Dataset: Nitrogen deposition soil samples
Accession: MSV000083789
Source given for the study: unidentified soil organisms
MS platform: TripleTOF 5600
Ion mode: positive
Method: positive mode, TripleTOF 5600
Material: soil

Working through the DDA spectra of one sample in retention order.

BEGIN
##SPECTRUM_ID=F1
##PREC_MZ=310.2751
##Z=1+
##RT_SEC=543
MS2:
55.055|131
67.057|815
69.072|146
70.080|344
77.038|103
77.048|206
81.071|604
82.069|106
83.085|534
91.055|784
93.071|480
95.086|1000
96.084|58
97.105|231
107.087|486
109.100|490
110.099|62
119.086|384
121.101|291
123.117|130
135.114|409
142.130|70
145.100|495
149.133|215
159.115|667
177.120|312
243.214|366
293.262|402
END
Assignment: The ion is C19H36NO2+.
Fragment ions: 55.055 C4H7+; 77.038 C6H5+; 81.071 C6H9+; 83.085 C6H11+; 91.055 C7H7+; 93.071 C7H9+; 95.086 C7H11+; 107.087 C8H11+; 109.100 C8H13+; 119.086 C9H11+; 121.101 C9H13+; 123.117 C9H15+; 145.100 C11H13+; 149.133 C11H17+; 243.214 C18H27+ (CH9NO2 lost)

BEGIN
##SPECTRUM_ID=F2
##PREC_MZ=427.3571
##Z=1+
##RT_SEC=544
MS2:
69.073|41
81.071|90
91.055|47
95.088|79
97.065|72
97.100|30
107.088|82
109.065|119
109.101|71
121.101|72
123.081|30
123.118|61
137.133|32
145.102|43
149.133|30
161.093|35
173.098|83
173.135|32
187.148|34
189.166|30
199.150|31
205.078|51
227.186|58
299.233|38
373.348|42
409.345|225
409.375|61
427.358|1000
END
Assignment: The ion is C29H47O2+.
Fragment ions: 81.071 C6H9+; 91.055 C7H7+; 97.065 C6H9O+; 97.100 C7H13+; 109.065 C7H9O+; 109.101 C8H13+; 121.101 C9H13+; 123.081 C8H11O+; 123.118 C9H15+; 137.133 C10H17+; 145.102 C11H13+; 149.133 C11H17+; 173.098 C12H13O+; 173.135 C13H17+; 187.148 C14H19+; 199.150 C15H19+; 373.348 C26H45O+ (C3H2O lost); 409.345 C29H45O+ (H2O lost); 427.358 C29H47O2+ precursor
Structure candidates for C29H46O2 [M+H]+, most likely first: CC(C)=CCCC(C)C1CCC2C3=C(CCC21C)C1(C)CCC(O)C(C)(C=O)C1CC3 19%; zymosterol intermediate 1c, CC(=O)C1C(O)CCC2(C)C3=C(CCC12)C1CCC(C(C)CCC=C(C)C)C1(C)CC3 4%; other 77%

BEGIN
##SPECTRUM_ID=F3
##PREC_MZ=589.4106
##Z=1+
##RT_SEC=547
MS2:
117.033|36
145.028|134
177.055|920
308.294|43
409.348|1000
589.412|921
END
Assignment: The ion is C35H57O7+. Another ion of the same compound would help confirm this.
Fragment ions: 145.028 C9H5O2+; 177.055 C10H9O3+; 409.348 C29H45O+; 589.412 C35H57O7+ precursor

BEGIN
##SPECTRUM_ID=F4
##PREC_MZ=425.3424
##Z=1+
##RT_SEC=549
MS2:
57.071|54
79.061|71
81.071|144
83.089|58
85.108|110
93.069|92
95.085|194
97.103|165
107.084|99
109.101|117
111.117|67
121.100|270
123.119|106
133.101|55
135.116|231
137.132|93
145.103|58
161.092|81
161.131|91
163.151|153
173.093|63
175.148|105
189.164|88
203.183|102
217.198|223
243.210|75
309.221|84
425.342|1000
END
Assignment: The ion is C29H45O2+.
Fragment ions: 57.071 C4H9+; 81.071 C6H9+; 93.069 C7H9+; 95.085 C7H11+; 97.103 C7H13+; 109.101 C8H13+; 111.117 C8H15+; 121.100 C9H13+; 133.101 C10H13+; 135.116 C10H15+; 137.132 C10H17+; 145.103 C11H13+; 175.148 C13H19+; 189.164 C14H21+; 217.198 C16H25+; 243.210 C18H27+; 309.221 C22H29O+; 425.342 C29H45O2+ precursor

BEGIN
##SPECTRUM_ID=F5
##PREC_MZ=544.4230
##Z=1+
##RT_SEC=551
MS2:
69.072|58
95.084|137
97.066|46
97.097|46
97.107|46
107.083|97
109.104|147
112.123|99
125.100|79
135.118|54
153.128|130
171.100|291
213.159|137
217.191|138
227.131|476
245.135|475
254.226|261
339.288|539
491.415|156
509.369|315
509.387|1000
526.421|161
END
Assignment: The ion is C30H58NO7+. Class: Glycerolipids.
Fragment ions: 97.066 C6H9O+; 135.118 C10H15+; 153.128 C10H17O+; 245.135 C19H17+; 339.288 C21H39O3+; 509.387 C30H53O6+ (H2O + NH3 lost)

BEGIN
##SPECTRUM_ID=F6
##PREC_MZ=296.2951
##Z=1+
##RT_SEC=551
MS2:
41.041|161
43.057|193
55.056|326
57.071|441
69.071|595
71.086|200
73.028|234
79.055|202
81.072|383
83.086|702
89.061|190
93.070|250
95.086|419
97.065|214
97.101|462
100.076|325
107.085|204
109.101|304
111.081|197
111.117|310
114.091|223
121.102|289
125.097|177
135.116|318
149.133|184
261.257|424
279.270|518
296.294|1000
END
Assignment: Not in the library, but it fragments like FA 18:1 amide offset by +14.0157 = +CH2. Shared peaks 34, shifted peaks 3. Formula C19H37NO, [M+H]+. Suggests one more CH2 (methylated form or homolog).
Fragment ions: 57.071 C4H9+; 69.071 C5H9+; 71.086 C5H11+; 79.055 C6H7+; 81.072 C6H9+; 83.086 C6H11+; 93.070 C7H9+; 95.086 C7H11+; 97.065 C6H9O+; 97.101 C7H13+; 100.076 C5H10NO+; 107.085 C8H11+; 109.101 C8H13+; 111.081 C7H11O+; 111.117 C8H15+; 114.091 C6H12NO+; 121.102 C9H13+; 125.097 C8H13O+; 135.116 C10H15+; 149.133 C11H17+; 261.257 C19H33+ (H2O + NH3 lost); 279.270 C19H35O+ (NH3 lost); 296.294 C19H38NO+ precursor

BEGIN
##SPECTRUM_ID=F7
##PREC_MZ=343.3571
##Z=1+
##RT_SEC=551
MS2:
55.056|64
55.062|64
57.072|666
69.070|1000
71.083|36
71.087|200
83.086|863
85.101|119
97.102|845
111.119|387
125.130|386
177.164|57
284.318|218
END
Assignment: C22H47O2+; most likely C22H46O2 as [M+H]+. No structure assigned. Class: Fatty Acyls.
Fragment ions: 55.056 C4H7+; 69.070 C5H9+; 83.086 C6H11+; 85.101 C6H13+; 97.102 C7H13+
Structure candidates for C22H46O2 [M+H]+, most likely first: 1,22-Docosanediol, OCCCCCCCCCCCCCCCCCCCCCCO 6%; docosane-1,13-diol, CCCCCCCCCC(O)CCCCCCCCCCCCO 5%; CC(O)CCCCCCCCCCCCCCCCCCCCO (in silico) 3%; CCCCCCCCCCC(O)CCCCCCCCCCCO (in silico) 3%; other 83%

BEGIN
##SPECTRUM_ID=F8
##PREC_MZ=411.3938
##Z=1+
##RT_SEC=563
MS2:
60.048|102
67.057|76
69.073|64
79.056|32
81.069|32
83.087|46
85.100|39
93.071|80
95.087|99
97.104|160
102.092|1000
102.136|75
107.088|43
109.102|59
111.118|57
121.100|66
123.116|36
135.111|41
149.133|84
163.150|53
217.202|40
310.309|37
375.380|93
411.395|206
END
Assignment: The ion is C25H51N2O2+.
Fragment ions: 93.071 C7H9+; 95.087 C7H11+; 102.092 C5H12NO+; 109.102 C8H13+; 111.118 C8H15+; 149.133 C11H17+; 411.395 C25H51N2O2+ precursor

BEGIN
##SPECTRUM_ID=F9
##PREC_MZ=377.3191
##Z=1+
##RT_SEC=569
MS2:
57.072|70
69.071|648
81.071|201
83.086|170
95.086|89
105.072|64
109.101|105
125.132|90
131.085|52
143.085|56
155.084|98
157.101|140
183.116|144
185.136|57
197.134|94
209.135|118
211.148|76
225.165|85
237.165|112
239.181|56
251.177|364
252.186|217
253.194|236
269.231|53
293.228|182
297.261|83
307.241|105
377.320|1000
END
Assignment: The ion is C28H41+. Class: Steroids and steroid derivatives.
Fragment ions: 69.071 C5H9+; 81.071 C6H9+; 83.086 C6H11+; 95.086 C7H11+; 109.101 C8H13+; 125.132 C9H17+; 131.085 C10H11+; 143.085 C11H11+; 155.084 C12H11+; 157.101 C12H13+; 197.134 C15H17+; 209.135 C16H17+; 211.148 C16H19+; 225.165 C17H21+; 237.165 C18H21+; 239.181 C18H23+; 253.194 C19H25+; 293.228 C22H29+ (C6H12 lost); 297.261 C22H33+ (C6H8 lost); 307.241 C23H31+ (C5H10 lost); 377.320 C28H41+ precursor

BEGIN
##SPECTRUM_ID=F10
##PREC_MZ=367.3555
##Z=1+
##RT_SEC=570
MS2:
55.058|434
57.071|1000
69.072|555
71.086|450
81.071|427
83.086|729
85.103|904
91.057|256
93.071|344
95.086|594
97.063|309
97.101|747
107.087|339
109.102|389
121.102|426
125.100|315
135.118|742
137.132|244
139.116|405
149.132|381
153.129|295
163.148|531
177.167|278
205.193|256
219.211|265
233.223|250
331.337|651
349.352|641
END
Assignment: The ion is C24H47O2+. Class: Fatty Acyls.
Fragment ions: 57.071 C4H9+; 71.086 C5H11+; 81.071 C6H9+; 83.086 C6H11+; 85.103 C6H13+; 93.071 C7H9+; 95.086 C7H11+; 97.101 C7H13+; 107.087 C8H11+; 109.102 C8H13+; 121.102 C9H13+; 135.118 C10H15+; 137.132 C10H17+; 149.132 C11H17+; 153.129 C10H17O+; 163.148 C12H19+; 331.337 C24H43+ (2 H2O lost)

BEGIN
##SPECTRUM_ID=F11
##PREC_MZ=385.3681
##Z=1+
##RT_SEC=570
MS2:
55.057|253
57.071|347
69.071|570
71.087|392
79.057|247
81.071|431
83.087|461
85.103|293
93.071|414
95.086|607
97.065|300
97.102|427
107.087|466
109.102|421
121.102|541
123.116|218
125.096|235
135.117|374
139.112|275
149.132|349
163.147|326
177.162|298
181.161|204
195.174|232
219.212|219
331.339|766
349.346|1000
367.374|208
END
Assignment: C24H49O3+; most likely C24H48O3 as [M+H]+. No structure assigned. Class: Fatty Acyls.
Fragment ions: 57.071 C4H9+; 69.071 C5H9+; 71.087 C5H11+; 81.071 C6H9+; 83.087 C6H11+; 85.103 C6H13+; 93.071 C7H9+; 95.086 C7H11+; 97.065 C6H9O+; 97.102 C7H13+; 107.087 C8H11+; 109.102 C8H13+; 121.102 C9H13+; 123.116 C9H15+; 125.096 C8H13O+; 135.117 C10H15+; 139.112 C9H15O+; 149.132 C11H17+; 163.147 C12H19+; 181.161 C12H21O+; 195.174 C13H23O+; 331.339 C24H43+ (3 H2O lost); 349.346 C24H45O+ (2 H2O lost)

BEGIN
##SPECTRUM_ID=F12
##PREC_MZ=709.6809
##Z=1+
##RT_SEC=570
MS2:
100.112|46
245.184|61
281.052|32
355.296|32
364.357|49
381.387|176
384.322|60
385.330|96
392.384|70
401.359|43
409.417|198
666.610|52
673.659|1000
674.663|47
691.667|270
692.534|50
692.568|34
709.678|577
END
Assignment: C44H89N2O4+; most likely C44H88N2O4 as [M+H]+. No structure assigned. Class: Fatty Acyls.
Fragment ions: 100.112 C6H14N+; 245.184 C12H25N2O3+; 364.357 C24H46NO+; 381.387 C24H49N2O+; 385.330 C23H45O4+; 409.417 C26H53N2O+; 673.659 C44H85N2O2+ (2 H2O lost); 691.667 C44H87N2O3+ (H2O lost); 709.678 C44H89N2O4+ precursor
Structure candidates for C44H88N2O4 [M+H]+, most likely first: CCCCCCC(O)CCCCCCCCCCC(=O)NCCCCCCCCNC(=O)CCCCCCCCCCC(O)CCCCCC (in silico) 13%; 2-hydroxy-N-[4-(2-hydroxyicosanoylamino)butyl]icosanamide, CCCCCCCCCCCCCCCCCCC(O)C(=O)NCCCCNC(=O)C(O)CCCCCCCCCCCCCCCCCC 4%; CCCCCCCCC(O)CCCCCCCCCCC(=O)NCCCCCCNC(=O)CCCCCCCCCCC(O)CCCCCC (in silico) 3%; other 80%

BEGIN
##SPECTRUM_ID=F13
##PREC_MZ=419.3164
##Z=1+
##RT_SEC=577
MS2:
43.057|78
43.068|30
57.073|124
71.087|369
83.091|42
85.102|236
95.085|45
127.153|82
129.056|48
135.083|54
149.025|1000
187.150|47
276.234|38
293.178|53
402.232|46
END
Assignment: Tentative: Bis(3,5,5-trimethylhexyl) phthalate (C26H42O4, [M+H]+), CC(CCOC(=O)c1ccccc1C(=O)OCCC(C)CC(C)(C)C)CC(C)(C)C, or a close isomer. Ambiguous: Maxacalcitol (C=C1C(=CC=C2CCCC3(C)C2CCC3C(C)OCCC(C)(C)O)CC(O)CC1O) fits too.
Fragment ions: 71.087 C5H11+; 85.102 C6H13+; 149.025 C8H5O3+

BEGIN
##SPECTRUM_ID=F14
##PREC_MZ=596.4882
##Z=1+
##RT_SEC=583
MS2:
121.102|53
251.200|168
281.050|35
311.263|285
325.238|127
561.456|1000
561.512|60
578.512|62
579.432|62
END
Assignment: The ion is C35H66NO6+. Class: Glycerolipids.
Fragment ions: 121.102 C9H13+; 251.200 C16H27O2+; 325.238 C19H33O4+; 561.456 C35H61O5+ (H2O + NH3 lost)

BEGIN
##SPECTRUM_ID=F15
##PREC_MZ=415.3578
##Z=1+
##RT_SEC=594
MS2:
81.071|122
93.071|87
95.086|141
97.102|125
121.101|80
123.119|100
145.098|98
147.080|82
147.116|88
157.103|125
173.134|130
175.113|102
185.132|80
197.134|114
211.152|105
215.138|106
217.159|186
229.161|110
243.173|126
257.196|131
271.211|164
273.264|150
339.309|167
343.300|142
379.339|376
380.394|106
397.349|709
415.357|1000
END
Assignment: The ion is C28H47O2+. Class: Steroids and steroid derivatives.
Fragment ions: 81.071 C6H9+; 93.071 C7H9+; 95.086 C7H11+; 97.102 C7H13+; 121.101 C9H13+; 123.119 C9H15+; 147.080 C10H11O+; 147.116 C11H15+; 157.103 C12H13+; 173.134 C13H17+; 175.113 C12H15O+; 185.132 C14H17+; 197.134 C15H17+; 217.159 C15H21O+; 229.161 C16H21O+; 243.173 C17H23O+; 343.300 C24H39O+ (C4H8O lost); 379.339 C28H43+ (2 H2O lost); 397.349 C28H45O+ (H2O lost); 415.357 C28H47O2+ precursor

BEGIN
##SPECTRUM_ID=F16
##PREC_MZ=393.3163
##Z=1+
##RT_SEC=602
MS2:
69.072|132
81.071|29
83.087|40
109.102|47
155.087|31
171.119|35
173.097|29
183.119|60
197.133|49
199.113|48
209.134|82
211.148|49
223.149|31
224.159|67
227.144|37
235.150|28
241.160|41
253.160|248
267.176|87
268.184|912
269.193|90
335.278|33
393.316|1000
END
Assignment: The ion is C28H41O+.
Fragment ions: 83.087 C6H11+; 109.102 C8H13+; 183.119 C14H15+; 197.133 C15H17+; 199.113 C14H15O+; 209.134 C16H17+; 211.148 C16H19+; 227.144 C16H19O+; 241.160 C17H21O+; 253.160 C18H21O+; 267.176 C19H23O+; 269.193 C19H25O+; 393.316 C28H41O+ precursor

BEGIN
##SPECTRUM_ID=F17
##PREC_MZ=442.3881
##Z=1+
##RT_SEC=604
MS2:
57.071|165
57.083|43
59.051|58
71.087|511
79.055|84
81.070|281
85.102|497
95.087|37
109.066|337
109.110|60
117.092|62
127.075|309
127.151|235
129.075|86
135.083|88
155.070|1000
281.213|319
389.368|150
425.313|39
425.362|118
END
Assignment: The ion is C26H52NO4+. Class: Fatty Acyls.
Fragment ions: 57.071 C4H9+; 59.051 C3H7O+; 71.087 C5H11+; 79.055 C6H7+; 81.070 C6H9+; 85.102 C6H13+; 109.066 C7H9O+; 117.092 C6H13O2+; 127.075 C7H11O2+; 155.070 C8H11O3+; 425.362 C26H49O4+ (NH3 lost)

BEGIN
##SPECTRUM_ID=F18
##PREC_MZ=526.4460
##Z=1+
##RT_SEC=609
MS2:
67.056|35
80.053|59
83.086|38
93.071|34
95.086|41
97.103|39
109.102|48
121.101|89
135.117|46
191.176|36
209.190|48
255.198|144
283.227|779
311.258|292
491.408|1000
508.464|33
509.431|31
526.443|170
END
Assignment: Fragments are those of a diacylglycerol. Mass fits DG 28:2, C31H56O5, as [M+NH4]+.
Fragment ions: 95.086 C7H11+; 109.102 C8H13+; 121.101 C9H13+; 135.117 C10H15+; 209.190 C14H25O+; 255.198 C15H27O3+; 283.227 C17H31O3+; 311.258 C19H35O3+; 491.408 C31H55O4+ (H2O + NH3 lost); 526.443 C31H60NO5+ precursor

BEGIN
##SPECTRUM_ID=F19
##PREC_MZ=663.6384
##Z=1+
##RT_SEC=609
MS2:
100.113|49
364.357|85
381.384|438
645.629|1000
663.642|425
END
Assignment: Best ion formula, uncertain: C42H83N2O3+. Class: Fatty Acyls.
Fragment ions: 100.113 C6H14N+; 364.357 C24H46NO+; 381.384 C24H49N2O+; 645.629 C42H81N2O2+ (H2O lost); 663.642 C42H83N2O3+ precursor

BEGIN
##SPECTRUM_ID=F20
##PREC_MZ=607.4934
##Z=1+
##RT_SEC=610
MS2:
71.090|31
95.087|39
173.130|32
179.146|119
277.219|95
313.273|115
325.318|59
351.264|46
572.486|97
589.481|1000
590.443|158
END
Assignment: C37H67O6+; most likely C37H66O6 as [M+H]+. No structure assigned. Class: Glycerolipids.
Fragment ions: 277.219 C18H29O2+; 313.273 C19H37O3+; 589.481 C37H65O5+ (H2O lost)

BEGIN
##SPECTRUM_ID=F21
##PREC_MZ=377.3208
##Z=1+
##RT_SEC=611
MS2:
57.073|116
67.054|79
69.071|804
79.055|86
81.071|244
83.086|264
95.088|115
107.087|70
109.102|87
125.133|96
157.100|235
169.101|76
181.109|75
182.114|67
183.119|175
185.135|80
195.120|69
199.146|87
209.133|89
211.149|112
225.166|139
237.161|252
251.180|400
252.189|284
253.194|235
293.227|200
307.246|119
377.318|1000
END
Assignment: Best ion formula, uncertain: C28H41+.
Fragment ions: 67.054 C5H7+; 69.071 C5H9+; 79.055 C6H7+; 81.071 C6H9+; 83.086 C6H11+; 107.087 C8H11+; 109.102 C8H13+; 125.133 C9H17+; 157.100 C12H13+; 169.101 C13H13+; 183.119 C14H15+; 209.133 C16H17+; 211.149 C16H19+; 225.166 C17H21+; 251.180 C19H23+; 253.194 C19H25+; 293.227 C22H29+ (C6H12 lost); 307.246 C23H31+ (C5H10 lost); 377.318 C28H41+ precursor

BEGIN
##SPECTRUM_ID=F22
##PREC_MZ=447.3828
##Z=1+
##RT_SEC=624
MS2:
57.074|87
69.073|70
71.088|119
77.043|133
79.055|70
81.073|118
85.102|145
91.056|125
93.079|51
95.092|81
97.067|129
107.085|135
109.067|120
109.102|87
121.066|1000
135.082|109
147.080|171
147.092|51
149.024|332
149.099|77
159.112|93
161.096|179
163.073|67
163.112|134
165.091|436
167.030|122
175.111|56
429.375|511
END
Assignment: The ion is C29H51O3+.
Fragment ions: 79.055 C6H7+; 85.102 C6H13+; 91.056 C7H7+; 107.085 C8H11+; 109.102 C8H13+; 121.066 C8H9O+; 135.082 C9H11O+; 147.080 C10H11O+; 161.096 C11H13O+; 163.112 C11H15O+; 165.091 C10H13O2+; 175.111 C12H15O+; 429.375 C29H49O2+ (H2O lost)
